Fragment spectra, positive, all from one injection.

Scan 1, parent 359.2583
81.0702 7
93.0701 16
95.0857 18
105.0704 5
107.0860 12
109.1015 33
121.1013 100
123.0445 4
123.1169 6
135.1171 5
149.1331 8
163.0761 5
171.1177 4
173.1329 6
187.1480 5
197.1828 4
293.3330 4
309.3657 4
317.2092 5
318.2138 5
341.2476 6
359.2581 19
Ion formula C23H35O3+; adduct and structure open. (p = 1.00). Elutes at 6.6 min.
Peaks:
  81.0702: C6H9+
  93.0701: C7H9+
  95.0857: C7H11+
  105.0704: C8H9+
  107.0860: C8H11+
  109.1015: C8H13+
  121.1013: C9H13+
  123.0445: C7H7O2+
  123.1169: C9H15+
  135.1171: C10H15+
  149.1331: C11H17+
  163.0761: C10H11O2+
  173.1329: C13H17+
  187.1480: C14H19+
  341.2476: C23H33O2+
  359.2581: C23H35O3+ (precursor)

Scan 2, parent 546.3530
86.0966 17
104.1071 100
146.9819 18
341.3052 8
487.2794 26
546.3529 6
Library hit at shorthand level: LPC 18:0 | C26H54NO7P | [M+Na]+. Elutes at 6.8 min.
Peaks:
  86.0966: C5H12N+
  104.1071: C5H14NO+
  146.9819: C2H5NaO4P+
  341.3052: C21H41O3+
  487.2794: C23H45NaO7P+
  546.3529: C26H54NNaO7P+ (precursor)

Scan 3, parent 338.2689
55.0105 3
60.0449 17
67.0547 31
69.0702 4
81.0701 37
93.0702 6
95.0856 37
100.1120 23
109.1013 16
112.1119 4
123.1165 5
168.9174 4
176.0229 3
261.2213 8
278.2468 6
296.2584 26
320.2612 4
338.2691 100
Ion formula C20H36NO3+; adduct and structure open. (p = 0.99). Elutes at 6.8 min.
Peaks:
  60.0449: C2H6NO+
  67.0547: C5H7+
  69.0702: C5H9+
  81.0701: C6H9+
  93.0702: C7H9+
  95.0856: C7H11+
  100.1120: C6H14N+
  109.1013: C8H13+
  112.1119: C7H14N+
  123.1165: C9H15+
  261.2213: C18H29O+
  296.2584: C18H34NO2+
  338.2691: C20H36NO3+ (precursor)

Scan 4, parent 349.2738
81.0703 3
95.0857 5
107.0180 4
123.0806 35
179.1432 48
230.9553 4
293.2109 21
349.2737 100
Ion formula C22H37O3+; adduct and structure open. (p = 0.99). Elutes at 7.0 min.
Peaks:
  81.0703: C6H9+
  95.0857: C7H11+
  123.0806: C8H11O+
  179.1432: C12H19O+
  293.2109: C18H29O3+
  349.2737: C22H37O3+ (precursor)

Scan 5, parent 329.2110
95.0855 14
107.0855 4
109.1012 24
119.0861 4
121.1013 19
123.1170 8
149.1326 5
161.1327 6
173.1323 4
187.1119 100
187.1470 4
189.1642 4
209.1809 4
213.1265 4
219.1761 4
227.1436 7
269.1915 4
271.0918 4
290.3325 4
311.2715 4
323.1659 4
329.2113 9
Ion formula C21H29O3+; adduct and structure open. Likely class: Prenol lipids. (p = 1.00). Elutes at 7.1 min.
Peaks:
  95.0855: C7H11+
  107.0855: C8H11+
  109.1012: C8H13+
  119.0861: C9H11+
  121.1013: C9H13+
  123.1170: C9H15+
  149.1326: C11H17+
  161.1327: C12H17+
  187.1119: C13H15O+
  189.1642: C14H21+
  227.1436: C16H19O+
  269.1915: C19H25O+
  329.2113: C21H29O3+ (precursor)
Candidates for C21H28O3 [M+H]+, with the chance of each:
  methyl 7-oxodehydroabietate, COC(=O)C1(C)CCCC2(C)c3ccc(C(C)C)cc3C(=O)CC12, p=31%
  COC(=O)C1(C)CCCC2(C)c3cc(O)c(C(C)C)cc3C=CC12, p=15%
  C=C(C)c1cc(O)cc2c1CCC1C(C)(C(=O)OC)CCCC21C, p=14%
  not listed, p=40%

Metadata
Organism or sample type: Mus musculus
MS platform: Q Exactive
Study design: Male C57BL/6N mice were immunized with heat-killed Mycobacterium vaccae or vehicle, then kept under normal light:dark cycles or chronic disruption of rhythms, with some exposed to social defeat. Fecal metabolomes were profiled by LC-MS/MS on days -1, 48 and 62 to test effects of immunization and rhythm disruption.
Sample: setting: chronic disruption of rhythms; treatment: vehicle (borate-buffered saline); time: day 62; social defeat: SD; strain: C57BL/6N; method: C18 reverse phase, positive mode, Q Exactive; material: feces; latitude and longitude as deposited: 40.10 N, 107.25 W
Project: ONR Primary - Stool
Repository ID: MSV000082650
